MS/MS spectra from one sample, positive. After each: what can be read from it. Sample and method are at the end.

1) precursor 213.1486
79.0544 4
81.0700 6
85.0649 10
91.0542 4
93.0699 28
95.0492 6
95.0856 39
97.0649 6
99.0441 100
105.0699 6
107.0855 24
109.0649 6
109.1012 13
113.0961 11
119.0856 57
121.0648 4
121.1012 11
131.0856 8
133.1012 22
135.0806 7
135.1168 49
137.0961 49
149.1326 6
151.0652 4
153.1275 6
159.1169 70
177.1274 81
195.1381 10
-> The ion is C12H21O3+. It comes off at 347 s.
Annotated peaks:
79.0544 = C6H7+
81.0700 = C6H9+
85.0649 = C5H9O+
91.0542 = C7H7+
93.0699 = C7H9+
95.0492 = C6H7O+
95.0856 = C7H11+
97.0649 = C6H9O+
99.0441 = C5H7O2+
105.0699 = C8H9+
107.0855 = C8H11+
109.0649 = C7H9O+
109.1012 = C8H13+
113.0961 = C7H13O+
119.0856 = C9H11+ (loss of C3H10O3)
131.0856 = C10H11+ (loss of C2H10O3)
135.1168 = C10H15+ (loss of C2H6O3)
137.0961 = C9H13O+ (loss of C3H8O2)
149.1326 = C11H17+ (loss of CH2O2 + H2O)
153.1275 = C10H17O+ (loss of C2H4O2)
159.1169 = C12H15+ (loss of 3 H2O)
177.1274 = C12H17O+ (loss of 2 H2O)
195.1381 = C12H19O2+ (loss of H2O)

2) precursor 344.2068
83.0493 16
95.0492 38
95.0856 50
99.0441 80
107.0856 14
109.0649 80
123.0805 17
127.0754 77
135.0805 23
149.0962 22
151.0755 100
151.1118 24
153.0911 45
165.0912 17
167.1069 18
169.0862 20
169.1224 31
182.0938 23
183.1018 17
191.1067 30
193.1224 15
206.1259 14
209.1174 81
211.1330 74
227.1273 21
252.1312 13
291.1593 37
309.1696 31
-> C17H30NO6+; most likely C17H26O6 as [M+NH4]+. No structure assigned. It comes off at 348 s.
Annotated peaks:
83.0493 = C5H7O+
95.0492 = C6H7O+
95.0856 = C7H11+
99.0441 = C5H7O2+
107.0856 = C8H11+
109.0649 = C7H9O+
127.0754 = C7H11O2+
151.0755 = C9H11O2+
151.1118 = C10H15O+
153.0911 = C9H13O2+
165.0912 = C10H13O2+
167.1069 = C10H15O2+
169.0862 = C9H13O3+
169.1224 = C10H17O2+
182.0938 = C10H14O3+•
183.1018 = C10H15O3+
193.1224 = C12H17O2+
209.1174 = C12H17O3+
211.1330 = C12H19O3+
227.1273 = C12H19O4+
291.1593 = C17H23O4+ (loss of 2 H2O + NH3)
309.1696 = C17H25O5+ (loss of H2O + NH3)

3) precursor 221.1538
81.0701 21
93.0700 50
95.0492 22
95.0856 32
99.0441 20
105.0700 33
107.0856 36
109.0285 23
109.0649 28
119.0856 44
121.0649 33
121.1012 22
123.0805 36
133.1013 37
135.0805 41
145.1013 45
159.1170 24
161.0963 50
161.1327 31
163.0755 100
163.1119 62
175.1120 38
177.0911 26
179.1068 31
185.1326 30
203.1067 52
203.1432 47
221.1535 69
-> The ion is C14H21O2+. It comes off at 346 s.
Annotated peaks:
81.0701 = C6H9+
93.0700 = C7H9+
95.0492 = C6H7O+
95.0856 = C7H11+
99.0441 = C5H7O2+
105.0700 = C8H9+
107.0856 = C8H11+
109.0285 = C6H5O2+
109.0649 = C7H9O+
119.0856 = C9H11+
121.0649 = C8H9O+
145.1013 = C11H13+ (loss of C3H8O2)
159.1170 = C12H15+ (loss of C2H6O2)
161.0963 = C11H13O+ (loss of C3H8O)
161.1327 = C12H17+ (loss of C2H4O2)
163.0755 = C10H11O2+ (loss of C4H10)
163.1119 = C11H15O+ (loss of C3H6O)
175.1120 = C12H15O+ (loss of C2H6O)
177.0911 = C11H13O2+ (loss of C3H8)
179.1068 = C11H15O2+ (loss of C3H6)
185.1326 = C14H17+ (loss of 2 H2O)
203.1432 = C14H19O+ (loss of H2O)
221.1535 = C14H21O2+ (precursor)

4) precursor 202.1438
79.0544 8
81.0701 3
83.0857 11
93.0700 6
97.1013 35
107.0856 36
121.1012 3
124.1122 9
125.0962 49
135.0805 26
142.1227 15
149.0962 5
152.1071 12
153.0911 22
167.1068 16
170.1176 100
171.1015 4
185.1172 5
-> The ion is C10H20NO3+. Likely class: Fatty Acyls. It comes off at 343 s.
Annotated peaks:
79.0544 = C6H7+
83.0857 = C6H11+
93.0700 = C7H9+
97.1013 = C7H13+
107.0856 = C8H11+ (loss of C2H9NO3)
124.1122 = C8H14N+ (loss of C2H6O3)
125.0962 = C8H13O+ (loss of C2H7NO2)
142.1227 = C8H16NO+ (loss of C2H4O2)
152.1071 = C9H14NO+ (loss of CH6O2)
153.0911 = C9H13O2+ (loss of CH7NO)
167.1068 = C10H15O2+ (loss of H2O + NH3)
170.1176 = C9H16NO2+ (loss of CH4O)
171.1015 = C9H15O3+ (loss of CH5N)
185.1172 = C10H17O3+ (loss of NH3)

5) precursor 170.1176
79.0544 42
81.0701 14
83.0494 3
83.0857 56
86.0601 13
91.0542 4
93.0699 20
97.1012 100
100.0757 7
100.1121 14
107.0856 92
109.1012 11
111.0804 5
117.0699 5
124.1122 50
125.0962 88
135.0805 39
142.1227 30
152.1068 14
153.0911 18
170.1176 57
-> The ion is C9H16NO2+. May be an in-source fragment. It comes off at 339 s.
Annotated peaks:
79.0544 = C6H7+ (loss of C3H9NO2)
81.0701 = C6H9+ (loss of C3H7NO2)
83.0857 = C6H11+ (loss of C3H5NO2)
86.0601 = C4H8NO+ (loss of C5H8O)
93.0699 = C7H9+ (loss of C2H7NO2)
97.1012 = C7H13+ (loss of C2H3NO2)
100.0757 = C5H10NO+ (loss of C4H6O)
100.1121 = C6H14N+ (loss of C3H2O2)
107.0856 = C8H11+ (loss of CH5NO2)
109.1012 = C8H13+ (loss of CH3NO2)
111.0804 = C7H11O+ (loss of C2H5NO)
117.0699 = C9H9+ (loss of 2 H2O + NH3)
124.1122 = C8H14N+ (loss of CH2O2)
125.0962 = C8H13O+ (loss of CH3NO)
142.1227 = C8H16NO+ (loss of CO)
152.1068 = C9H14NO+ (loss of H2O)
153.0911 = C9H13O2+ (loss of NH3)
170.1176 = C9H16NO2+ (precursor)

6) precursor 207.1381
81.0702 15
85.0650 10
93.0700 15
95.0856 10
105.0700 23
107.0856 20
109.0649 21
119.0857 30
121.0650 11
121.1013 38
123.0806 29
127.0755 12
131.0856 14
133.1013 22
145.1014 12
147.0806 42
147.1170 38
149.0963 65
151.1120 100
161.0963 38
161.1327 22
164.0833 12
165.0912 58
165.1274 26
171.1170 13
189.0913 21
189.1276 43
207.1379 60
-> The ion is C13H19O2+. It comes off at 345 s.
Annotated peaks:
81.0702 = C6H9+
85.0650 = C5H9O+
93.0700 = C7H9+
95.0856 = C7H11+
105.0700 = C8H9+
107.0856 = C8H11+
109.0649 = C7H9O+ (loss of C6H10O)
119.0857 = C9H11+ (loss of C4H8O2)
121.0650 = C8H9O+ (loss of C5H10O)
127.0755 = C7H11O2+ (loss of C6H8)
131.0856 = C10H11+ (loss of C3H8O2)
145.1014 = C11H13+ (loss of C2H6O2)
147.0806 = C10H11O+ (loss of C3H8O)
147.1170 = C11H15+ (loss of C2H4O2)
151.1120 = C10H15O+ (loss of C3H4O)
161.0963 = C11H13O+ (loss of C2H6O)
161.1327 = C12H17+ (loss of CH2O2)
164.0833 = C10H12O2+•
165.0912 = C10H13O2+ (loss of C3H6)
165.1274 = C11H17O+ (loss of C2H2O)
171.1170 = C13H15+ (loss of 2 H2O)
189.1276 = C13H17O+ (loss of H2O)
207.1379 = C13H19O2+ (precursor)

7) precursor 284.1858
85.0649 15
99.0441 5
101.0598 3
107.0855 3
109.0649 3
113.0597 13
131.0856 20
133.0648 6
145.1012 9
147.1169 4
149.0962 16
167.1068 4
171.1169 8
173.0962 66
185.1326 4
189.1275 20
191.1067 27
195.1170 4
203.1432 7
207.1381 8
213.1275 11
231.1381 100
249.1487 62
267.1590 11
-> The ion is C15H26NO4+. It comes off at 343 s.
Annotated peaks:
85.0649 = C5H9O+
99.0441 = C5H7O2+
113.0597 = C6H9O2+
131.0856 = C10H11+
133.0648 = C9H9O+
145.1012 = C11H13+
147.1169 = C11H15+
171.1169 = C13H15+
173.0962 = C12H13O+
185.1326 = C14H17+ (loss of CH9NO4)
189.1275 = C13H17O+ (loss of C2H9NO3)
191.1067 = C12H15O2+ (loss of C3H11NO2)
195.1170 = C15H15+ (loss of H11NO4)
203.1432 = C14H19O+ (loss of CH7NO3)
207.1381 = C13H19O2+ (loss of C2H7NO2)
213.1275 = C15H17O+ (loss of H9NO3)
231.1381 = C15H19O2+ (loss of 2 H2O + NH3)
249.1487 = C15H21O3+ (loss of H2O + NH3)
267.1590 = C15H23O4+ (loss of NH3)

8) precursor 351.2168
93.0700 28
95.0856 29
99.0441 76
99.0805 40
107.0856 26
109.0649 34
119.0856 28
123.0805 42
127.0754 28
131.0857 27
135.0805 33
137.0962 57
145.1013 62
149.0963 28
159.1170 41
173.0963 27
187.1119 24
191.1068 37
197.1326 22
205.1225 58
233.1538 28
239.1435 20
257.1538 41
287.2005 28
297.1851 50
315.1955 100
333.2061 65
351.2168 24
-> The ion is C20H31O5+. It comes off at 339 s.
Annotated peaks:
93.0700 = C7H9+
95.0856 = C7H11+
99.0441 = C5H7O2+
99.0805 = C6H11O+
107.0856 = C8H11+
109.0649 = C7H9O+
119.0856 = C9H11+
127.0754 = C7H11O2+
131.0857 = C10H11+
137.0962 = C9H13O+
145.1013 = C11H13+
159.1170 = C12H15+
173.0963 = C12H13O+
187.1119 = C13H15O+
191.1068 = C12H15O2+
205.1225 = C13H17O2+
233.1538 = C15H21O2+
239.1435 = C17H19O+
257.1538 = C17H21O2+ (loss of C3H10O3)
287.2005 = C19H27O2+ (loss of CH2O2 + H2O)
297.1851 = C20H25O2+ (loss of 3 H2O)
315.1955 = C20H27O3+ (loss of 2 H2O)
333.2061 = C20H29O4+ (loss of H2O)
351.2168 = C20H31O5+ (precursor)

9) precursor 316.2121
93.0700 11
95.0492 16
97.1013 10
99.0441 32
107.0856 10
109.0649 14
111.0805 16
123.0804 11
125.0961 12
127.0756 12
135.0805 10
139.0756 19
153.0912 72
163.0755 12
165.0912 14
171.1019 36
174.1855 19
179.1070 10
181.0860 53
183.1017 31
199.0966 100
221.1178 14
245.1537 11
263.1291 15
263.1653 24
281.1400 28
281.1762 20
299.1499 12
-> C16H30NO5+; most likely C16H26O5 as [M+NH4]+. No structure assigned. It comes off at 339 s.
Annotated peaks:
93.0700 = C7H9+
95.0492 = C6H7O+
97.1013 = C7H13+
99.0441 = C5H7O2+
107.0856 = C8H11+
109.0649 = C7H9O+
111.0805 = C7H11O+
125.0961 = C8H13O+
127.0756 = C7H11O2+
139.0756 = C8H11O2+
153.0912 = C9H13O2+
163.0755 = C10H11O2+
165.0912 = C10H13O2+
171.1019 = C9H15O3+
174.1855 = C10H24NO+
183.1017 = C10H15O3+
199.0966 = C10H15O4+
221.1178 = C13H17O3+ (loss of C3H13NO2)
245.1537 = C16H21O2+ (loss of H9NO3)
263.1653 = C16H23O3+ (loss of 2 H2O + NH3)

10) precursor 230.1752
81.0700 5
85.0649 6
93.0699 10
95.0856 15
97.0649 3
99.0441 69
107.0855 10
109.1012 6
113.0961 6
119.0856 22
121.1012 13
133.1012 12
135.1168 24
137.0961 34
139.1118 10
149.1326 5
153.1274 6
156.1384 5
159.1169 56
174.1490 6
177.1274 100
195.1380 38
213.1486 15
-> The ion is C12H24NO3+. It comes off at 349 s.
Annotated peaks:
81.0700 = C6H9+
85.0649 = C5H9O+
93.0699 = C7H9+
95.0856 = C7H11+
99.0441 = C5H7O2+
107.0855 = C8H11+
109.1012 = C8H13+
113.0961 = C7H13O+
119.0856 = C9H11+
135.1168 = C10H15+ (loss of C2H9NO3)
137.0961 = C9H13O+ (loss of C3H11NO2)
139.1118 = C9H15O+ (loss of C3H9NO2)
149.1326 = C11H17+ (loss of CH7NO3)
153.1274 = C10H17O+ (loss of C2H7NO2)
156.1384 = C9H18NO+ (loss of C3H6O2)
159.1169 = C12H15+ (loss of H9NO3)
174.1490 = C9H20NO2+ (loss of C3H4O)
177.1274 = C12H17O+ (loss of 2 H2O + NH3)
195.1380 = C12H19O2+ (loss of H2O + NH3)
213.1486 = C12H21O3+ (loss of NH3)

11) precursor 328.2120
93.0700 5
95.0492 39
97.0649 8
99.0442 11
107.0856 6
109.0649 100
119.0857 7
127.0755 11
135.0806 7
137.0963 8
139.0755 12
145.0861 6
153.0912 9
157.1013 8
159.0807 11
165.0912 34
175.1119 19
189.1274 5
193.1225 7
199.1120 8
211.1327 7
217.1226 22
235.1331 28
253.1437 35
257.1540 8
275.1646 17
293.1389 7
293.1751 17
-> The ion is C17H30NO5+. It comes off at 345 s.
Annotated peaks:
93.0700 = C7H9+
95.0492 = C6H7O+
97.0649 = C6H9O+
99.0442 = C5H7O2+
107.0856 = C8H11+
109.0649 = C7H9O+
119.0857 = C9H11+
127.0755 = C7H11O2+
137.0963 = C9H13O+
139.0755 = C8H11O2+
145.0861 = C7H13O3+
153.0912 = C9H13O2+
157.1013 = C12H13+
159.0807 = C11H11O+
165.0912 = C10H13O2+
175.1119 = C12H15O+
193.1225 = C12H17O2+
199.1120 = C14H15O+
211.1327 = C12H19O3+
217.1226 = C14H17O2+
235.1331 = C14H19O3+ (loss of C3H11NO2)
253.1437 = C14H21O4+ (loss of C3H9NO)
257.1540 = C17H21O2+ (loss of H9NO3)
275.1646 = C17H23O3+ (loss of 2 H2O + NH3)
293.1751 = C17H25O4+ (loss of H2O + NH3)

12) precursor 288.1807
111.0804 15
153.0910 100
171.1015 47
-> C14H26NO5+; most likely C14H22O5 as [M+NH4]+. No structure assigned. It comes off at 341 s.
Annotated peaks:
111.0804 = C7H11O+
153.0910 = C9H13O2+
171.1015 = C9H15O3+

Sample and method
Source given for the study: environmental samples
MS platform: Q Exactive
Study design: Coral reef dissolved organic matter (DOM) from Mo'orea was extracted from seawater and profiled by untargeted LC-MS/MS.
Material: seawater DOM (PPL extract)
Method: Q Exactive LC-MS/MS, PPL extract
Setting: coral reef, Mo'orea
Dataset: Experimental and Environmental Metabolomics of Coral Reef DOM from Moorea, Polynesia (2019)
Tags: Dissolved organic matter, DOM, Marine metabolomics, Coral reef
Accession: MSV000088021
